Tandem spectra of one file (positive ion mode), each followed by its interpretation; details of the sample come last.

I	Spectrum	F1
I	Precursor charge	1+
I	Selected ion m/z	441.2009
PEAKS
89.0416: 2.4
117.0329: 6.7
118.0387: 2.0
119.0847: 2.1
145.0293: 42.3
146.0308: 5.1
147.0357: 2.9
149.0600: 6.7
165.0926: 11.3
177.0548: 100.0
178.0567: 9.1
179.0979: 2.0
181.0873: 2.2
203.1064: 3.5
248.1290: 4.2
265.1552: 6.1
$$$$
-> Tentative: Diferuloyl putrescine (C24H28N2O6, [M+H]+), COc1cc(C=CC(=O)NCCCCNC(=O)C=Cc2ccc(O)c(OC)c2)ccc1O, or a close isomer. It comes off at 134 s.
Annotated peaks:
  265.1552 C14H21N2O3+
  248.1290 C14H18NO3+
  177.0548 C10H9O3+
  149.0600 C9H9O2+
  145.0293 C9H5O2+
  117.0329 C8H5O+

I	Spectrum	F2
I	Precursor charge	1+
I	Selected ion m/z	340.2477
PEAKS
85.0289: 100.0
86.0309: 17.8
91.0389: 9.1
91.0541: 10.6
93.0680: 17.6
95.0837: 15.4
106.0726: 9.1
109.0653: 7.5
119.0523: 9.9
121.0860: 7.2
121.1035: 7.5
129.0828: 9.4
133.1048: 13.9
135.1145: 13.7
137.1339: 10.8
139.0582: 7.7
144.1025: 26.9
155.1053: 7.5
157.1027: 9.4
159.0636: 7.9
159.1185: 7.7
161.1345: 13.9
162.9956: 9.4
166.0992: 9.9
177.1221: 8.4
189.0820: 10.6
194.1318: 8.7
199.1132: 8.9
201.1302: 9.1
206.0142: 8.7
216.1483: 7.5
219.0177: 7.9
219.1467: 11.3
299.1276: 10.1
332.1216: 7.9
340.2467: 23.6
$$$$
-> [M+H]+ of CAR 12:2, C19H33NO4 (rule-based lipid annotation). Double-bond position and branching are not determined. It comes off at 154 s.
Annotated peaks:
  340.2467 precursor
  144.1025 C7H14NO2+
  121.0860 C5H13O3+
  109.0653 C7H9O+
  91.0541 C7H7+
  91.0389 C3H7O3+
  85.0289 C4H5O2+

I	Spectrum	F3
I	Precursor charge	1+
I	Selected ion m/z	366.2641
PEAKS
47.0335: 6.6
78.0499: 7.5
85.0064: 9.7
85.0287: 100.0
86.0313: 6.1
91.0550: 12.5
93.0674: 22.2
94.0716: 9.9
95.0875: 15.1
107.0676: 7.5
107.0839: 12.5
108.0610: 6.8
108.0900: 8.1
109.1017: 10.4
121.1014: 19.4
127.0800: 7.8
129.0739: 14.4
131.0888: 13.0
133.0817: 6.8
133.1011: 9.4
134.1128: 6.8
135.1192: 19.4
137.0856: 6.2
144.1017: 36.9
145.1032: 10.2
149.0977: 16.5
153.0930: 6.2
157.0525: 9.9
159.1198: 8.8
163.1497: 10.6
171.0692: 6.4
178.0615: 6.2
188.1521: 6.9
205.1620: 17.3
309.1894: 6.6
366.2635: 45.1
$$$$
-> Ion formula C21H36NO4+; adduct and structure open. It comes off at 160 s.
Annotated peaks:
  366.2635 precursor
  144.1017 C7H14NO2+
  133.1011 C10H13+
  121.1014 C9H13+
  109.1017 C8H13+
  91.0550 C7H7+
  85.0287 C4H5O2+

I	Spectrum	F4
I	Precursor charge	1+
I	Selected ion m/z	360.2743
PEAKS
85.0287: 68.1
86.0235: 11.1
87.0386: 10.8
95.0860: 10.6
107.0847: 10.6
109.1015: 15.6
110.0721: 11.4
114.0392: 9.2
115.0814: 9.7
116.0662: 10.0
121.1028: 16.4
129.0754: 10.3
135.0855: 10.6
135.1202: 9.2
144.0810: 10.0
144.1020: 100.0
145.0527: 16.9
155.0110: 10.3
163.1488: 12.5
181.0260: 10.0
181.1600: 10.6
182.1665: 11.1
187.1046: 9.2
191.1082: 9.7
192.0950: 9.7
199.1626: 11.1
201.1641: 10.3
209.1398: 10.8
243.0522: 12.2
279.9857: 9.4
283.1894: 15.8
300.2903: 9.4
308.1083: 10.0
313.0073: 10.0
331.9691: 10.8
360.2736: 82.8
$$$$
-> Lipid: CAR 12:0;O (C19H37NO5, [M+H]+). It comes off at 150 s.
Annotated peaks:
  360.2736 precursor
  283.1894 C16H27O4+ (C3H11NO lost)
  209.1398 C9H21O5+
  181.1600 C12H21O+
  163.1488 C12H19+
  144.1020 C7H14NO2+
  144.0810 C10H10N+
  109.1015 C8H13+
  95.0860 C7H11+
  86.0235 C3H4NO2+
  85.0287 C4H5O2+

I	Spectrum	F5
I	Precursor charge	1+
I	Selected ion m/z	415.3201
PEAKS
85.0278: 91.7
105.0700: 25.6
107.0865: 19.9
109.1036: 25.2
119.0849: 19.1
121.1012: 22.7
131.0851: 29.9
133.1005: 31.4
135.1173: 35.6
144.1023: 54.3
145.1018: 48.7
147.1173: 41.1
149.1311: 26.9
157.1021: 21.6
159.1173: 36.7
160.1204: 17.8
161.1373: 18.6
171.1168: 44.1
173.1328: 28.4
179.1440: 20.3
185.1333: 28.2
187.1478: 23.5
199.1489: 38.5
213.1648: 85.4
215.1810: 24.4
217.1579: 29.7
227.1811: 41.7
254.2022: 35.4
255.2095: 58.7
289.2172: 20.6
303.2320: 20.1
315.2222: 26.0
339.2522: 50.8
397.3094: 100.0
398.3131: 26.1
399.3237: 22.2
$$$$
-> Ion formula C27H43O3+; adduct and structure open. Likely class: Steroids and steroid derivatives. It comes off at 160 s.
Annotated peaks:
  397.3094 C27H41O2+ (H2O lost)
  303.2320 C20H31O2+
  289.2172 C19H29O2+
  254.2022 C19H26+•
  227.1811 C17H23+
  215.1810 C16H23+
  213.1648 C16H21+
  199.1489 C15H19+
  187.1478 C14H19+
  185.1333 C14H17+
  179.1440 C12H19O+
  173.1328 C13H17+
  171.1168 C13H15+
  159.1173 C12H15+
  157.1021 C12H13+
  147.1173 C11H15+
  145.1018 C11H13+
  135.1173 C10H15+
  133.1005 C10H13+
  131.0851 C10H11+
  121.1012 C9H13+
  119.0849 C9H11+
  107.0865 C8H11+
  105.0700 C8H9+
  85.0278 C4H5O2+

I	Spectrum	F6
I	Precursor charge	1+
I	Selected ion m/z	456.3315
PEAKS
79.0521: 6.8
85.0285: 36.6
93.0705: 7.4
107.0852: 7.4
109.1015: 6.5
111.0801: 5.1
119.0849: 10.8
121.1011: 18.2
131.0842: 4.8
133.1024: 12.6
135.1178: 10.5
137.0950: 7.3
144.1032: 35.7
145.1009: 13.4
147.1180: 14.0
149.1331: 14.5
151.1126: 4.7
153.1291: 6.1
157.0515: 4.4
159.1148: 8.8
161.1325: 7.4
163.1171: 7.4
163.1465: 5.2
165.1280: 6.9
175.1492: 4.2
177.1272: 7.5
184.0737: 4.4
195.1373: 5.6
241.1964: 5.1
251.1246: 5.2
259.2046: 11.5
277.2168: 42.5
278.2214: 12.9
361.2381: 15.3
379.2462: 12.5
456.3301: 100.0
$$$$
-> Fragments are those of a acylcarnitine. Mass fits CAR 18:2;O2, C25H45NO6, as [M+H]+. The places of the oxygens and of any double bond are not determined. It comes off at 164 s.
Annotated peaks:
  456.3301 precursor
  361.2381 C22H33O4+ (C3H13NO2 lost)
  277.2168 C18H29O2+
  241.1964 C18H25+
  195.1373 C12H19O2+
  184.0737 C9H12O4+•
  177.1272 C12H17O+
  175.1492 C13H19+
  165.1280 C11H17O+
  161.1325 C12H17+
  151.1126 C10H15O+
  149.1331 C11H17+
  147.1180 C11H15+
  145.1009 C11H13+
  135.1178 C10H15+
  133.1024 C10H13+
  121.1011 C9H13+
  119.0849 C9H11+
  111.0801 C7H11O+
  109.1015 C8H13+
  107.0852 C8H11+
  93.0705 C7H9+
  85.0285 C4H5O2+

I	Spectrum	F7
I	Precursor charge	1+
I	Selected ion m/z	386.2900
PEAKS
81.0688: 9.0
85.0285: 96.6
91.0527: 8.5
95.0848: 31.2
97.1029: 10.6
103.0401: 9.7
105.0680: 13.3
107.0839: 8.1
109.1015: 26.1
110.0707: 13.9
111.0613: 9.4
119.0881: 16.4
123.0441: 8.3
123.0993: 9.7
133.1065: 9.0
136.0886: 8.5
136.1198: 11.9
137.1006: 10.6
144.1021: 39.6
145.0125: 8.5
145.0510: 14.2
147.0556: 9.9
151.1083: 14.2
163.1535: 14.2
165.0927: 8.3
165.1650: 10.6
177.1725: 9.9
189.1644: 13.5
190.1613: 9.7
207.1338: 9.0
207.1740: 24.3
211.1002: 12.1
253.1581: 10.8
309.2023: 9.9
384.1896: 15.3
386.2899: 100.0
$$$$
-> Level 3: CAR 14:1;O | C21H39NO5 | [M+H]+. It comes off at 161 s.
Annotated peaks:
  386.2899 precursor
  207.1740 C14H23O+
  189.1644 C14H21+
  165.1650 C12H21+
  145.0125 C5H5O5+
  144.1021 C7H14NO2+
  123.0441 C7H7O2+
  109.1015 C8H13+
  103.0401 C4H7O3+
  95.0848 C7H11+
  85.0285 C4H5O2+

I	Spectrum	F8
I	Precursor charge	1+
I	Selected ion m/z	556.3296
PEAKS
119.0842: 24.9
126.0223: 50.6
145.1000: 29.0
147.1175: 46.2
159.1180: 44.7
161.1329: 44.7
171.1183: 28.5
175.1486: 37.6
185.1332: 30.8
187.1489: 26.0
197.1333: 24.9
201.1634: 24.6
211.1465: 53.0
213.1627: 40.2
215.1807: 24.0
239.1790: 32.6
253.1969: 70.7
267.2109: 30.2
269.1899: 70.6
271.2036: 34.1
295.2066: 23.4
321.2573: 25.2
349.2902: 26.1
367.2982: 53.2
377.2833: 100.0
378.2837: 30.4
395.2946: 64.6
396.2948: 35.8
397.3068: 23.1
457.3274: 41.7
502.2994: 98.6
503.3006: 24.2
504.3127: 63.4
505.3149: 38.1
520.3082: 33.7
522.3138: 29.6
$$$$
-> Ion C29H50NO7S+, likely [M+H]+ of C29H49NO7S; structure open. Likely class: Steroids and steroid derivatives. It comes off at 142 s.
Chance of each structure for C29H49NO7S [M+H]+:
  CC(=CCCC(C)C1CCC2C3C(O)C(O)C4CC(O)CCC4(C)C3CCC12C)C(=O)NCCS(=O)(=O)O (in silico), p=0.07
  CC(CCCC(C)C1CCC2C3C(=O)CC4CC(O)CCC4(C)C3CC(O)C12C)C(=O)NCCS(=O)(=O)O (in silico), p=0.03
  none of these, p=0.90
Annotated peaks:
  520.3082 C29H46NO5S+ (2 H2O lost)
  505.3149 C29H45O7+ (H5NS lost)
  502.2994 C29H44NO4S+ (3 H2O lost)
  395.2946 C27H39O2+
  377.2833 C27H37O+
  367.2982 C26H39O+
  349.2902 C26H37+
  295.2066 C21H27O+
  269.1899 C19H25O+
  267.2109 C20H27+
  253.1969 C19H25+
  239.1790 C18H23+
  215.1807 C16H23+
  201.1634 C15H21+
  197.1333 C15H17+
  187.1489 C14H19+
  185.1332 C14H17+
  175.1486 C13H19+
  161.1329 C12H17+
  159.1180 C12H15+
  147.1175 C11H15+
  126.0223 C2H8NO3S+

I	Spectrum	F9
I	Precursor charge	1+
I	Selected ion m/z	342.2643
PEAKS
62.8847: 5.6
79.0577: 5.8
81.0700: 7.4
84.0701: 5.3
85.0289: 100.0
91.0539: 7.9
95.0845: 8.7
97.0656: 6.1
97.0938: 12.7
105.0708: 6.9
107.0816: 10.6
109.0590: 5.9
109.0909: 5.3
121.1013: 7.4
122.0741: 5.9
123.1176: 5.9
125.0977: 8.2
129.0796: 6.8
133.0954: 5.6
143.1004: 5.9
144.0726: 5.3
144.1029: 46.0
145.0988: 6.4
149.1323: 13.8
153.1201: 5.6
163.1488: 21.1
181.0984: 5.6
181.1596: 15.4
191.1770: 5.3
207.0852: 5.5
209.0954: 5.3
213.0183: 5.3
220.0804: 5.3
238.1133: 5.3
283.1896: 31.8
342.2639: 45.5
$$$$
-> Lipid: CAR 12:1 (C19H35NO4, [M+H]+). It comes off at 159 s.
Annotated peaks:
  342.2639 precursor
  283.1896 C16H27O4+ (C3H9N lost)
  181.1596 C12H21O+
  163.1488 C12H19+
  149.1323 C11H17+
  144.1029 C7H14NO2+
  123.1176 C9H15+
  121.1013 C9H13+
  105.0708 C8H9+
  97.0656 C6H9O+
  91.0539 C7H7+
  85.0289 C4H5O2+
  81.0700 C6H9+

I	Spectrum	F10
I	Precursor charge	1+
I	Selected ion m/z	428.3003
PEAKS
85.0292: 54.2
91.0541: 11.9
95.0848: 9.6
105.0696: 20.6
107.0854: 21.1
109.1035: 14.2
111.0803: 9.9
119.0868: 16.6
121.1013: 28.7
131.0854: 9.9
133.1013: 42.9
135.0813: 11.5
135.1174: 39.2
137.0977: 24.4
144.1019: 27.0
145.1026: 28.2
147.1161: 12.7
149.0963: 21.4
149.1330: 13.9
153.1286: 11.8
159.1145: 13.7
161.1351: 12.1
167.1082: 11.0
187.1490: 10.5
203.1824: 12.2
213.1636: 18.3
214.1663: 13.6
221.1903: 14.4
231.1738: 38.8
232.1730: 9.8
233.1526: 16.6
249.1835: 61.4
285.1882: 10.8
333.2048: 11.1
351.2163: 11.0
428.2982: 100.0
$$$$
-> Lipid: CAR 16:2;O2 (C23H41NO6, [M+H]+). It comes off at 150 s.
Annotated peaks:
  428.2982 precursor
  351.2163 C20H31O5+ (C3H11NO lost)
  333.2048 C20H29O4+ (C3H13NO2 lost)
  231.1738 C16H23O+
  221.1903 C15H25O+
  213.1636 C16H21+
  187.1490 C14H19+
  153.1286 C10H17O+
  149.1330 C11H17+
  149.0963 C10H13O+
  144.1019 C7H14NO2+
  135.1174 C10H15+
  135.0813 C9H11O+
  133.1013 C10H13+
  131.0854 C10H11+
  121.1013 C9H13+
  111.0803 C7H11O+
  107.0854 C8H11+
  105.0696 C8H9+
  95.0848 C7H11+
  91.0541 C7H7+
  85.0292 C4H5O2+

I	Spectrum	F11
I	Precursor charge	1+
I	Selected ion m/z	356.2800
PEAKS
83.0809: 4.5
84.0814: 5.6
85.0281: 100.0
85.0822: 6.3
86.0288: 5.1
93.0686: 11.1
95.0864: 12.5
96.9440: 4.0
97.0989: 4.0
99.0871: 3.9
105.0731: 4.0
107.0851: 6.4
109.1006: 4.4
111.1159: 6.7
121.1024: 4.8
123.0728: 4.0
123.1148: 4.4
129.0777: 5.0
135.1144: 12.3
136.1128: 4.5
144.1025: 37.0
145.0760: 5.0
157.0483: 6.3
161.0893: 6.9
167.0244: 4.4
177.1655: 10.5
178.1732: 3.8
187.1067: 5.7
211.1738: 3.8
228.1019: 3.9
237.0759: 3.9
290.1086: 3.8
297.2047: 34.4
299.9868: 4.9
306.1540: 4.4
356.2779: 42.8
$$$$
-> CAR 13:1, C20H37NO4, [M+H]+; acylcarnitine by its class-specific fragments. It comes off at 171 s.
Annotated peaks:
  356.2779 precursor
  144.1025 C7H14NO2+
  136.1128 C9H14N+
  121.1024 C9H13+
  109.1006 C8H13+
  107.0851 C8H11+
  95.0864 C7H11+
  85.0281 C4H5O2+
  84.0814 C5H10N+

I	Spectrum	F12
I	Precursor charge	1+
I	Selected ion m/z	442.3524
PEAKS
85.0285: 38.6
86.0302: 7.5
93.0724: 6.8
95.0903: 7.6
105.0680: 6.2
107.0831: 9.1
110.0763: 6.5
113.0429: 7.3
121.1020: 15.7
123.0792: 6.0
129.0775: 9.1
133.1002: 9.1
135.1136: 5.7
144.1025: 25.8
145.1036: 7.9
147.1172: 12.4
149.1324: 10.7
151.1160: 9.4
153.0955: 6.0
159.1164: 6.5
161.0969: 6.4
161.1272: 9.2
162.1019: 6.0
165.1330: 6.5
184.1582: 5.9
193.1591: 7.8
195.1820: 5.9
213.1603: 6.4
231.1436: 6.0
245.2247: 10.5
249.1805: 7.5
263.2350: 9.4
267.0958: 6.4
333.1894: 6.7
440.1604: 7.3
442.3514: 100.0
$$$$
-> [M+H]+ of CAR 18:1;O, C25H47NO5 (rule-based lipid annotation). Only the carbons, unsaturation and extra oxygens of the chain are known. It comes off at 169 s.
Annotated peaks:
  442.3514 precursor
  193.1591 C13H21O+
  161.0969 C11H13O+
  159.1164 C12H15+
  149.1324 C11H17+
  147.1172 C11H15+
  144.1025 C7H14NO2+
  121.1020 C9H13+
  85.0285 C4H5O2+

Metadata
Organism: Mus musculus
Instrument: impact
Sample: material: feces; genotype: ApoE knockout
Title: ApoE-Knockout Mice Hypoxia Antibiotics
Keywords: Fecal, Mouse, Hypoxia
